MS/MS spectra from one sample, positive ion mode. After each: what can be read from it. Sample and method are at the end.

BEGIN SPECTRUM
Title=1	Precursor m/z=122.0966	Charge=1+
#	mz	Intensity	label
1	79.0544	18
2	103.0543	12
3	105.0700	999	C8H9+ (loss of NH3)
4	106.0733	100
5	107.0730	10
6	122.0966	122	C8H12N+ precursor
END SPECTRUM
Composition C8H12N+; not identified further. Class: Benzene and substituted derivatives. Possibly formed in the source. It comes off at 42 s.

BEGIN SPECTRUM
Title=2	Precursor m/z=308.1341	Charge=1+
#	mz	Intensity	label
1	70.0654	409	C4H8N+
2	81.0335	189	C5H5O+
3	84.0809	264	C5H10N+
4	86.0965	435	C5H12N+
5	97.0284	270	C5H5O2+
6	111.0441	370	C6H7O2+
7	136.0620	287
8	152.0569	334
9	164.0706	184	C9H10NO2+
10	164.1071	169	C10H14NO+
11	210.1127	285	C11H16NO3+ (loss of CH6O5)
12	213.1236	461
13	226.1073	211	C11H16NO4+ (loss of CH6O4)
14	244.1179	917	C11H18NO5+ (loss of CH2O2 + H2O)
15	262.1285	535	C11H20NO6+ (loss of CH2O2)
16	272.1128	999	C12H18NO6+ (loss of 2 H2O)
17	290.1235	634	C12H20NO7+ (loss of H2O)
18	308.1351	318	C12H22NO8+ precursor
END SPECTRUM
Ion C12H22NO8+, likely [M+H]+ of C12H21NO8; structure open. Class: Carboxylic acids and derivatives. It comes off at 25 s.
Structure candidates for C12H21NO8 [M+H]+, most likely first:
  CC(C)CC(NC(=O)C1OC(O)C(O)C(O)C1O)C(=O)O (in silico): 0.14
  CCC(C)C(NC(=O)C1OC(O)C(O)C(O)C1O)C(=O)O (in silico): 0.03
  none of these: 0.83

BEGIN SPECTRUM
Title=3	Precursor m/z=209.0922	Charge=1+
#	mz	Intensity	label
1	70.0654	21	C4H8N+
2	71.0494	174	C4H7O+
3	87.0441	30	C4H7O2+
4	97.0648	60	C6H9O+
5	121.0398	35	C6H5N2O+ (loss of C4H8O2)
6	121.0649	123	C8H9O+ (loss of C2H4N2O2)
7	123.0918	33	C7H11N2+ (loss of C3H2O3)
8	129.0184	64
9	139.0505	208	C6H7N2O2+ (loss of C4H6O)
10	147.0290	25
11	152.0707	45	C8H10NO2+ (loss of C2H3NO)
12	157.0131	27
13	164.0706	20	C9H10NO2+ (loss of CH3NO)
14	165.1025	29	C9H13N2O+ (loss of CO2)
15	191.0818	59	C10H11N2O2+ (loss of H2O)
16	192.1023	21
17	193.0975	40
18	209.0923	999	C10H13N2O3+ precursor
END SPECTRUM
Ion C10H13N2O3+, likely [M+H]+ of C10H12N2O3; structure open. It comes off at 25 s.
Structure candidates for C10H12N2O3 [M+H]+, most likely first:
  2-(butanoylamino)pyridine-3-carboxylic acid, CCCC(=O)Nc1ncccc1C(=O)O: 0.35
  O=C(C=Cc1c[nH]cn1)OCC=CCO (in silico): 0.03
  none of these: 0.62

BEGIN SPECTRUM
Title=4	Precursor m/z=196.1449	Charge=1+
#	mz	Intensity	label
1	57.0703	54	C4H9+
2	85.0649	29
3	95.0604	999	C5H7N2+
4	96.0637	50
5	112.0870	574	C5H10N3+ (loss of C5H8O)
6	113.0903	27
7	126.9724	32
8	131.9512	39
9	137.0598	22
10	137.1077	33
11	149.9614	44
12	154.9416	26
13	172.9523	47
14	172.9774	30
15	178.1340	149	C10H16N3+ (loss of H2O)
16	179.1182	74	C10H15N2O+ (loss of NH3)
17	179.1373	27
18	196.1449	504	C10H18N3O+ precursor
END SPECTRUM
Ion C10H18N3O+, likely [M+H]+ of C10H17N3O; structure open. Class: Fatty Acyls. It comes off at 40 s.

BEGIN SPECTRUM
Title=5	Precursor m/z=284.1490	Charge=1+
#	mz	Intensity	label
1	70.0654	45	C4H8N+
2	72.0812	41	C4H10N+
3	105.0700	382	C8H9+
4	106.0733	33
5	107.0604	34
6	113.0822	54
7	122.0964	42	C8H12N+
8	124.0872	37
9	134.0967	279	C9H12N+
10	142.0977	47
11	164.1069	33
12	173.0918	51
13	183.1134	63
14	248.1283	95	C14H18NO3+ (loss of 2 H2O)
15	266.1386	999	C14H20NO4+ (loss of H2O)
16	266.1857	124
17	267.1424	163
18	284.1493	65	C14H22NO5+ precursor
END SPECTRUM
Ion C14H22NO5+, likely [M+H]+ of C14H21NO5; structure open. It comes off at 41 s.
Structure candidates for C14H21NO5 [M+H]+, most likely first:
  3,4,5,6-tetrahydroxy-2-(2-phenylethylamino)hexanal, O=CC(NCCc1ccccc1)C(O)C(O)C(O)CO: 0.14
  OCC1OC(O)(CNCCc2ccccc2)C(O)C1O (in silico): 0.05
  OC1COC(O)(CNCCc2ccccc2)C(O)C1O (in silico): 0.05
  OCC1(O)OC(CNCCc2ccccc2)C(O)C1O: 0.03
  none of these: 0.73

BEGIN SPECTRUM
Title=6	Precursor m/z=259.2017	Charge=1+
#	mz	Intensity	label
1	70.0655	51	C4H8N+
2	72.0810	999	C4H10N+
3	73.0844	44
4	74.0967	58	C4H12N+
5	84.0810	68	C5H10N+
6	86.0966	102	C5H12N+
7	98.0601	53	C5H8NO+
8	102.0553	41	C4H8NO2+
9	107.0858	37
10	116.0707	48	C5H10NO2+
11	125.0965	85	C8H13O+
12	128.0707	365	C6H10NO2+
13	143.1071	104	C8H15O2+
14	197.1285	39
15	198.1127	37
16	242.1761	73	C13H24NO3+ (loss of NH3)
17	243.0321	48
18	259.2021	112	C13H27N2O3+ precursor
END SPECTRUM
Ion C13H27N2O3+, likely [M+H]+ of C13H26N2O3; structure open. It comes off at 54 s.
Structure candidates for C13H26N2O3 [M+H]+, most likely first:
  NCCCCNC(=O)CCCCCCCC(=O)O (in silico): 0.15
  none of these: 0.85

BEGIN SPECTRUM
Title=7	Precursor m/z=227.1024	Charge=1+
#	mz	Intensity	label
1	70.0654	999	C4H8N+ pyrrolinium (proline/pyrrolidine immonium)
2	71.0688	45
3	72.0811	41	C4H10N+
4	84.0445	541	C4H6NO+ (*C1CCC(=O)N1)
5	84.0809	124	C5H10N+
6	85.0479	30
7	86.0965	43	C5H12N+
8	87.0440	31
9	116.0707	724	C5H10NO2+
10	117.0740	47
11	181.0973	523	C9H13N2O2+ (loss of CH2O2)
12	181.1337	86
13	182.1007	58
14	183.1132	46
15	209.0923	855	C10H13N2O3+ (loss of H2O)
16	210.0957	120
17	211.1079	33
18	227.1025	279	C10H15N2O4+ precursor
END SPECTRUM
Level 2: PyroGlu-Pro | C10H14N2O4 | [M+H]+ | O=C1CCC(C(=O)N2CCCC2C(=O)O)N1. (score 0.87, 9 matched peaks). It comes off at 33 s.

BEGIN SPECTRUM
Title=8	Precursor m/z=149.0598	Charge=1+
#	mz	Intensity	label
1	56.0500	66
2	79.0544	376	C6H7+ (loss of C3H2O2)
3	84.0445	519
4	93.0700	84	C7H9+ (loss of C2O2)
5	100.0244	180
6	102.0551	189
7	103.0543	999	C8H7+ (loss of CH2O2)
8	104.0529	71
9	104.0576	85
10	105.0034	75
11	107.0492	504	C7H7O+ (loss of C2H2O)
12	110.0088	79
13	121.0650	111	C8H9O+ (loss of CO)
14	128.0195	390
15	130.0502	156
16	130.9667	54
17	131.0494	131	C9H7O+ (loss of H2O)
18	133.0321	53
END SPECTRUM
Ion C9H9O2+, likely [M+H]+ of C9H8O2; structure open. It comes off at 33 s.

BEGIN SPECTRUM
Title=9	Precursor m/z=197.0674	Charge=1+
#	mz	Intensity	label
1	69.0451	15
2	71.0243	12
3	84.0809	30
4	85.0285	11
5	106.9920	13
6	113.0822	25	C4H9N4+ (loss of C3O3)
7	121.0286	29
8	123.0806	13
9	125.0028	16
10	132.0449	11
11	140.0458	441	C5H6N3O2+ (loss of C2H3NO)
12	141.0492	31
13	158.0030	15
14	158.0562	71	C5H8N3O3+ (loss of C2HN)
15	174.9849	19
16	179.1180	34
17	182.0443	13
18	197.0674	999	C7H9N4O3+ precursor
END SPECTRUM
Ion C7H9N4O3+, likely [M+H]+ of C7H8N4O3; structure open. It comes off at 51 s.
Structure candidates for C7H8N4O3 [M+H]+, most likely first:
  1,7-dimethyluric acid, Cn1c(=O)[nH]c2[nH]c(=O)n(C)c2c1=O: 0.18
  none of these: 0.82

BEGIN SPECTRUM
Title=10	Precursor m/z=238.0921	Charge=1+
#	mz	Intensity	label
1	89.0597	69	C4H9O2+
2	115.0391	64	C5H7O3+
3	132.0811	45
4	133.0497	124	C5H9O4+
5	143.0341	701	C6H7O4+ (loss of C2H9NO3)
6	153.0185	148	C7H5O4+ (loss of CH11NO3)
7	157.0496	999	C7H9O4+ (loss of CH7NO3)
8	158.0531	92
9	161.0444	132	C6H9O5+ (loss of C2H7NO2)
10	171.0288	128	C7H7O5+ (loss of CH9NO2)
11	175.0602	150	C7H11O5+ (loss of CH5NO2)
12	175.1232	48
13	185.0446	193	C8H9O5+ (loss of 2 H2O + NH3)
14	189.0398	73	C7H9O6+ (loss of CH7NO)
15	192.1022	172
16	193.1342	49
17	197.0676	61
18	203.0553	101	C8H11O6+ (loss of H2O + NH3)
END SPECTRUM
Ion C8H16NO7+, likely [M+NH4]+ of C8H12O7; structure open. Class: Carboxylic acids and derivatives. It comes off at 53 s.

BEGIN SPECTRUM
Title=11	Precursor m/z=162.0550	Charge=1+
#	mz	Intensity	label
1	72.0810	6
2	84.9598	5
3	106.0652	13	C7H8N+ (loss of C2O2)
4	116.0496	46	C8H6N+ (loss of CH2O2)
5	116.9662	5
6	120.0810	6
7	134.0603	110	C8H8NO+ (loss of CO)
8	135.0635	10
9	139.9824	20
10	144.0446	65	C9H6NO+ (loss of H2O)
11	145.0477	7
12	162.0549	999	C9H8NO2+ precursor
END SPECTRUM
Ion C9H8NO2+, likely [M+H]+ of C9H7NO2; structure open. It comes off at 30 s.

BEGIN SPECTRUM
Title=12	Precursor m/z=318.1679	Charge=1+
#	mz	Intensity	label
1	70.0654	63	C4H8N+
2	72.0810	48	C4H10N+
3	84.0444	55	C4H6NO+
4	84.0808	62	C5H10N+
5	85.0285	76	C4H5O2+
6	86.0965	502	C5H12N+
7	116.0707	53	C5H10NO2+
8	121.0650	70	C8H9O+
9	128.0707	55	C6H10NO2+
10	141.1027	70	C7H13N2O+
11	143.1179	38
12	156.1018	47	C8H14NO2+
13	183.1130	96	C9H15N2O2+
14	186.0877	46	C7H12N3O3+
15	201.1238	999	C9H17N2O3+
16	202.1272	103
17	229.1184	163	C10H17N2O4+ (loss of C3H7NO2)
18	301.1175	37
END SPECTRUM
Ion C13H24N3O6+, likely [M+H]+ of C13H23N3O6; structure open. It comes off at 39 s.
Structure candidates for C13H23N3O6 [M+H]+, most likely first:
  Asp-Leu-Ala, CC(C)CC(NC(=O)C(N)CC(=O)O)C(=O)NC(C)C(=O)O: 0.12
  Asp-Ile-Ala, CCC(C)C(NC(=O)C(N)CC(=O)O)C(=O)NC(C)C(=O)O: 0.07
  none of these: 0.81

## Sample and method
Species: Homo sapiens
Acquired on: Q Exactive
Preparation in this study: Stool extracts, untargeted LC-MS/MS on a Q Exactive, positive mode, 2 µL injection; samples run in two plates with blanks and QC mixes.
Clinical group: schizophrenia
Material: stool
Method: positive mode, Q Exactive
Study: Schizophrenia and aging study
Repository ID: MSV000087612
